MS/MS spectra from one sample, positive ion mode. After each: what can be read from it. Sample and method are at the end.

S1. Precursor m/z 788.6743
dominant | 184.0732
intermediate | 81.0698 [C6H9+] / 491.4091 [C31H55O4+] / 95.0854 [C7H11+]
minor | 67.0543 [C5H7+] / 493.4234 [C31H57O4+] / 109.1010 [C8H13+] / 93.0698 [C7H9+] / 86.0963 [C5H12N+] / 185.0766 / 121.1010 / 79.0541 [C6H7+] / 107.0853 [C8H11+] / 83.0854 [C6H11+] / 71.0855 [C5H11+] / 135.1167 [C10H15+] / 69.0699 [C5H9+] / 57.0702 [C4H9+] / 91.0540 [C7H7+] / 489.3930 [C31H53O4+] / 261.2216 [C18H29O+] / 243.2107 [C18H27+] / 519.4409 [C33H59O4+] / 517.4243 [C33H57O4+] / 571.4722 [C37H63O4+] / 124.9995 / 60.0810 [C3H10N+] / 85.1010 [C6H13+] / 163.1479 [C12H19+] / 257.2113 [C15H29O3+] / 105.0698 / 133.1009 / 123.1165 / 492.4117 / 59.0606 / 60.0557
-> Formula only (level 4): ion C49H90NO6+; adduct uncertain. Energy setting: 27.5.

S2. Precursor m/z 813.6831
dominant | 184.0732
minor | 86.0963 [C5H12N+] / 124.9996 [C2H6O4P+] / 60.0809
-> Level 3: SM 42:2;O2 | C47H93N2O6P | [M+H]+. Energy setting: 27.5.

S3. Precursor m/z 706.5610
dominant | 467.4090 [C29H55O4+]
intermediate | 81.0698 [C6H9+] / 95.0854 [C7H11+] / 169.1010 [C13H13+] / 184.0733 / 91.0541 [C7H7+] / 109.1010 [C8H13+] / 71.0855 [C5H11+] / 57.0701 [C4H9+] / 67.0543 [C5H7+] / 187.1115 [C13H15O+] / 141.0697 [C11H9+] / 79.0541 [C6H7+] / 145.1011 [C11H13+] / 85.1011 [C6H13+]
minor | 159.1168 [C12H15+] / 468.4128 / 117.0698 [C9H9+] / 489.3561 [C30H49O5+] / 59.0606 / 143.0854 [C11H11+] / 433.2945 [C26H41O5+] / 411.3098 [C24H43O5+] / 93.0697 [C7H9+] / 131.0854 [C10H11+] / 83.0853 [C6H11+] / 517.3853 / 461.3252 [C28H45O5+] / 69.0699 [C5H9+] / 155.1430 [C10H19O+] / 105.0698 [C8H9+] / 55.0545 [C4H7+] / 409.2943 [C24H41O5+] / 97.1010 [C7H13+] / 183.1743 [C12H23O+] / 229.1799 [C13H25O3+]
-> Formula only (level 4): C42H75NO7, [M+H]+. Energy setting: 27.5.

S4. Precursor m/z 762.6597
dominant | 467.4090 [C29H55O4+] / 95.0854 [C7H11+] / 465.3935 [C29H53O4+] / 81.0698 [C6H9+] / 93.0698 [C7H9+] / 57.0701 [C4H9+] / 67.0543 [C5H7+] / 109.1011 [C8H13+] / 184.0732 / 517.4247 [C33H57O4+]
intermediate | 71.0855 [C5H11+] / 519.4399 [C33H59O4+] / 121.1010 / 107.0854 [C8H11+] / 85.1011 [C6H13+] / 79.0541 [C6H7+] / 69.0699 [C5H9+] / 545.4564 [C35H61O4+] / 261.2209 [C18H29O+] / 489.3932 [C31H53O4+] / 243.2107 [C18H27+] / 83.0854 [C6H11+] / 135.1167 [C10H15+] / 163.1479 [C12H19+] / 257.2109 [C15H29O3+] / 491.4092 [C31H55O4+] / 91.0541 [C7H7+] / 123.1167 / 285.2423 [C17H33O3+] / 439.3783 [C27H51O4+] / 97.1011 [C7H13+] / 55.0544 [C4H7+] / 131.0854 [C10H11+] / 468.4118
minor | 105.0697 [C8H9+] / 119.0854 [C9H11+]
-> [M+NH4]+ of TG 44:3, C47H84O6 (rule-based lipid annotation). Energy setting: 27.5.

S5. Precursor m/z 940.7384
dominant | 81.0698 [C6H9+] / 91.0541 [C7H7+] / 95.0854 [C7H11+] / 93.0698 [C7H9+] / 67.0543 [C5H7+] / 79.0541 [C6H7+] / 119.0854 [C9H11+] / 131.0854 [C10H11+] / 105.0697 [C8H9+]
intermediate | 107.0854 [C8H11+] / 117.0697 [C9H9+] / 133.1010 [C10H13+] / 121.1010 / 109.1011 [C8H13+] / 145.1010 [C11H13+] / 159.1167 [C12H15+] / 135.1165 [C10H15+] / 161.1323 [C12H17+] / 201.1637 [C15H21+] / 143.0854 [C11H11+] / 129.0696 [C10H9+] / 171.1166 [C13H15+] / 69.0699 [C5H9+] / 173.1325 [C13H17+] / 147.1166 [C11H15+] / 83.0854 [C6H11+] / 595.4706 [C39H63O4+] / 337.2726 [C21H37O3+] / 185.1322 [C14H17+] / 157.1008 [C12H13+] / 123.1167 / 175.1479 [C13H19+] / 311.2607 [C22H33N+•]
minor | 97.1010 [C7H13+] / 187.1479 [C14H19+] / 149.1323 [C11H17+]
-> Best ion formula, uncertain: C61H98NO6+. Energy setting: 27.5.

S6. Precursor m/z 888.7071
dominant | 91.0541 [C7H7+] / 95.0854 [C7H11+] / 257.2111 [C15H29O3+] / 81.0698 [C6H9+] / 119.0854 [C9H11+] / 79.0542 [C6H7+] / 93.0698 [C7H9+] / 67.0543 [C5H7+] / 105.0698 [C8H9+] / 131.0854 [C10H11+] / 133.1010 [C10H13+] / 109.1010 [C8H13+]
intermediate | 117.0697 [C9H9+] / 171.1167 [C13H15+] / 147.1167 [C11H15+] / 121.1011 / 567.4401 [C37H59O4+] / 145.1011 [C11H13+] / 203.1794 [C15H23+] / 107.0853 [C8H11+] / 543.4404 [C35H59O4+] / 71.0855 [C5H11+] / 157.1011 [C12H13+] / 69.0699 [C5H9+] / 173.1326 [C13H17+] / 175.1481 [C13H19+] / 129.0696 [C10H9+] / 83.0854 [C6H11+] / 161.1324 [C12H17+] / 269.2258 [C20H29+] / 85.1010 [C6H13+] / 185.1322 [C14H17+] / 201.1634 [C15H21+] / 143.0853 [C11H11+] / 135.1166 [C10H15+] / 199.1477 [C15H19+]
-> Ion C57H94NO6+, likely [M+NH4]+ of C57H90O6; structure open. (p = 1.00). Energy setting: 27.5.

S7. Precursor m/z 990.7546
dominant | 91.0541 [C7H7+] / 131.0854 [C10H11+] / 93.0698 [C7H9+] / 79.0541 [C6H7+] / 105.0697 [C8H9+] / 119.0854 [C9H11+] / 81.0698 [C6H9+] / 95.0854 [C7H11+] / 133.1011 [C10H13+]
intermediate | 117.0697 [C9H9+] / 107.0854 [C8H11+] / 145.1010 [C11H13+] / 121.1010 / 129.0697 [C10H9+] / 159.1167 [C12H15+] / 143.0853 [C11H11+] / 171.1167 [C13H15+] / 109.1011 [C8H13+] / 645.4854 [C43H65O4+] / 147.1166 [C11H15+] / 157.1012 [C12H13+] / 203.1794 [C15H23+] / 161.1324 [C12H17+] / 201.1633 [C15H21+] / 173.1324 [C13H17+] / 135.1167 [C10H15+] / 185.1321 [C14H17+]
minor | 169.1012 [C13H13+] / 199.1480 [C15H19+] / 69.0699 [C5H9+] / 141.0697 [C11H9+] / 183.1167 [C14H15+] / 197.1324 [C15H17+] / 175.1481 [C13H19+] / 211.1477 [C16H19+] / 187.1477 [C14H19+]
-> The ion is C65H100NO6+. Likely class: Glycerolipids. (p = 0.99). Energy setting: 27.5.

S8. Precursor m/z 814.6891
dominant | 184.0732
intermediate | 81.0698 [C6H9+] / 95.0854 [C7H11+] / 519.4395 [C33H59O4+] / 67.0543 [C5H7+] / 93.0698 [C7H9+] / 109.1011 [C8H13+] / 121.1011 / 517.4244 [C33H57O4+] / 243.2105 [C18H27+] / 57.0701 [C4H9+] / 197.0806 [C10H13O4+] / 257.2110 [C15H29O3+]
minor | 79.0542 [C6H7+] / 86.0964 [C5H12N+] / 107.0854 [C8H11+] / 83.0854 [C6H11+] / 185.0766 / 493.4251 [C31H57O4+] / 91.0542 [C7H7+] / 71.0855 [C5H11+] / 135.1169 [C10H15+] / 163.1482 [C12H19+] / 105.0699 [C8H9+] / 337.2730 [C21H37O3+] / 198.0840 / 85.1011 [C6H13+] / 69.0699 [C5H9+] / 261.2214 [C18H29O+] / 119.0855 [C9H11+] / 133.1011 [C10H13+] / 123.1165 / 131.0855 [C10H11+] / 161.1327 [C12H17+] / 145.1011 [C11H13+] / 173.1324 [C13H17+]
-> Level 4: C51H92NO6+. Energy setting: 27.5.

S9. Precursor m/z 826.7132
dominant | 264.2682 [C18H34N+]
intermediate | 184.0732
minor | 282.2788 [C18H36NO+] / 107.9667 / 252.2682 [C17H34N+] / 265.2715 / 86.0963 / 59.0605 / 95.0854 / 278.2839 / 81.0698 / 82.0650 / 60.0558 / 67.0542 / 60.0809 / 109.1011 / 93.0697 / 382.4036
-> hexosylceramide; HexCer 18:1;O2/25:0; C49H95NO8; [M+H]+. Energy setting: 27.5.

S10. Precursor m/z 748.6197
dominant | 184.0732
minor | 86.0963 [C5H12N+] / 124.9997 [C2H6O4P+] / 60.0810 / 185.0768 / 95.0854 / 81.0697
-> [M+H]+ of PC O-34:0, C42H86NO7P (rule-based lipid annotation). Energy setting: 27.5.

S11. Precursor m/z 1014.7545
dominant | 91.0541 [C7H7+] / 131.0854 [C10H11+] / 79.0542 [C6H7+] / 105.0698 [C8H9+] / 93.0698 [C7H9+] / 117.0697 [C9H9+] / 119.0855 [C9H11+]
intermediate | 145.1010 [C11H13+] / 81.0698 [C6H9+] / 133.1011 [C10H13+] / 95.0854 [C7H11+] / 129.0697 [C10H9+] / 159.1169 [C12H15+] / 107.0854 [C8H11+] / 201.1635 [C15H21+] / 143.0853 [C11H11+] / 121.1010 / 171.1165 [C13H15+] / 109.1010 [C8H13+] / 102.1277 / 157.1010 [C12H13+] / 169.1009 [C13H13+] / 173.1323 [C13H17+] / 147.1164 [C11H15+] / 141.0693 [C11H9+] / 161.1319 [C12H17+] / 185.1322 [C14H17+] / 669.4896 [C48H63NO+•]
minor | 385.2730 [C25H37O3+] / 135.1170 [C10H15+] / 155.0854 [C12H11+] / 183.1168 [C14H15+] / 199.1478 [C15H19+] / 197.1324 [C15H17+] / 187.1480 [C14H19+] / 149.1325 [C11H17+]
-> The ion is C67H100NO6+. Likely class: Glycerolipids. (p = 0.92). Energy setting: 27.5.

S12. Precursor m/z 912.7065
dominant | 95.0854 [C7H11+] / 91.0541 [C7H7+] / 81.0698 [C6H9+] / 67.0543 [C5H7+] / 79.0542 [C6H7+] / 93.0698 [C7H9+] / 567.4396 [C37H59O4+] / 131.0854 [C10H11+] / 119.0854 [C9H11+] / 105.0697 [C8H9+] / 117.0697 [C9H9+]
intermediate | 109.1011 [C8H13+] / 145.1011 [C11H13+] / 133.1010 [C10H13+] / 121.1010 / 107.0854 [C8H11+] / 129.0697 [C10H9+] / 71.0855 [C5H11+] / 171.1167 [C13H15+] / 83.0854 [C6H11+] / 143.0854 [C11H11+] / 147.1166 [C11H15+] / 159.1168 [C12H15+] / 157.1013 [C12H13+] / 257.2105 [C15H29O3+] / 69.0699 [C5H9+] / 135.1168 [C10H15+] / 522.5961 [C36H76N+] / 161.1324 [C12H17+] / 85.1010 [C6H13+] / 201.1638 [C15H21+] / 173.1326 [C13H17+] / 179.1428 [C12H19O+] / 169.1010 [C13H13+] / 293.2254 [C22H29+] / 123.1166
-> The ion is C59H94NO6+. (p = 1.00). Energy setting: 27.5.

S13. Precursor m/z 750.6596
dominant | 95.0854 [C7H11+] / 81.0698 [C6H9+] / 109.1011 [C8H13+] / 67.0543 [C5H7+] / 453.3941 [C28H53O4+] / 197.0806 [C10H13O4+] / 184.0733
intermediate | 57.0701 [C4H9+] / 71.0855 [C5H11+] / 102.1276 / 79.0542 [C6H7+] / 83.0854 [C6H11+] / 439.3395 / 59.0606 / 69.0699 [C5H9+] / 93.0697 [C7H9+] / 107.0854 [C8H11+] / 477.3968 / 123.1167 / 85.1010 [C6H13+] / 533.4666 / 121.1008 / 97.1010 [C7H13+] / 547.4723 [C35H63O4+] / 519.4423 / 91.0541 [C7H7+] / 149.1323 [C11H17+] / 135.1166 [C10H15+] / 505.4241 [C32H57O4+] / 105.0697 [C8H9+] / 60.0810 / 119.0855 [C9H11+] / 55.0545 [C4H7+] / 133.1011 [C10H13+]
minor | 161.1323 [C12H17+] / 60.0557
-> Level 4: C46H88NO6+. Energy setting: 27.5.

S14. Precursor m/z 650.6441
dominant | 264.2682 [C18H34N+]
minor | 282.2787 [C18H36NO+] / 252.2683 [C17H34N+] / 265.2718 / 82.0650
-> [M+H]+ of Cer 18:1;O2/24:0, C42H83NO3 (rule-based lipid annotation). Energy setting: 27.5.

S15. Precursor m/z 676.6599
dominant | 264.2682 [C18H34N+]
intermediate | 184.0732
minor | 292.2993 [C20H38N+] / 109.1010 [C8H13+] / 282.2787 [C18H36NO+] / 252.2683 [C17H34N+] / 411.3085 / 265.2720 / 67.0543 [C5H7+] / 383.2401 / 95.0854 [C7H11+] / 81.0698 [C6H9+] / 82.0650 / 86.0964 / 57.0701 / 83.0854 / 79.0542 / 93.0698 / 69.0699 / 121.1011 / 383.2827 / 467.4118 / 71.0855
-> Lipid: Cer 18:1;O2/26:1 (C44H85NO3, [M+H]+). Energy setting: 27.5.

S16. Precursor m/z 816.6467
dominant | 184.0732
minor | 86.0963 [C5H12N+] / 185.0767 / 124.9997 [C2H6O4P+] / 186.0774 / 60.0809
-> phosphatidylcholine; PC 38:1; C46H90NO8P; [M+H]+. Only the total of carbons and double bonds is known. Energy setting: 27.5.

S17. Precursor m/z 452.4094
dominant | 452.4091 [C28H54NO3+ (precursor)]
minor | 392.3880 [C26H50NO+ (loss of C2H4O2)] / 57.0701 [C4H9+] / 102.0547 [C4H8NO2+] / 71.0855 [C5H11+] / 95.0855 [C7H11+] / 81.0699 [C6H9+] / 364.3930 [C25H50N+ (loss of C3H4O3)] / 89.0595 / 85.1010 [C6H13+] / 67.0543 [C5H7+] / 133.0859 / 239.1488 / 83.0854 [C6H11+] / 109.1013 [C8H13+] / 393.3928 / 368.3890 [C24H50NO+ (loss of C4H4O2)]
-> The ion is C28H54NO3+. Likely class: Carboxylic acids and derivatives. (p = 0.99). Energy setting: 27.5.
Ranked candidates for C28H55NO4 [M+H-H2O]+: Thr-C24:0, CCCCCCCCCCCCCCCCCCCCCCCC(=O)NC(C(=O)O)C(C)O (in silico): 0.11; none of these: 0.89

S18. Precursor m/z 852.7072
dominant | 95.0854 [C7H11+] / 81.0698 [C6H9+] / 67.0543 [C5H7+] / 519.4407 [C33H59O4+] / 109.1010 [C8H13+]
intermediate | 93.0698 [C7H9+] / 91.0541 [C7H7+] / 107.0853 [C8H11+] / 131.0854 [C10H11+] / 121.1010 / 79.0541 [C6H7+] / 133.1010 [C10H13+] / 145.1011 [C11H13+] / 119.0855 [C9H11+] / 184.0731 / 201.1635 [C15H21+] / 105.0697 [C8H9+] / 71.0855 [C5H11+] / 69.0699 [C5H9+] / 83.0854 [C6H11+] / 257.2104 [C15H29O3+] / 117.0697 [C9H9+] / 74.0963 / 135.1165 [C10H15+] / 159.1167 [C12H15+] / 281.2261 [C21H29+] / 123.1166 / 97.1009 [C7H13+] / 337.2727 [C21H37O3+] / 215.1794 [C16H23+] / 85.1011 [C6H13+] / 129.0696 [C10H9+] / 147.1166 [C11H15+] / 161.1323 [C12H17+] / 299.2363 [C21H31O+] / 171.1165 [C13H15+]
-> The ion is C54H94NO6+. (p = 0.98). Energy setting: 27.5.
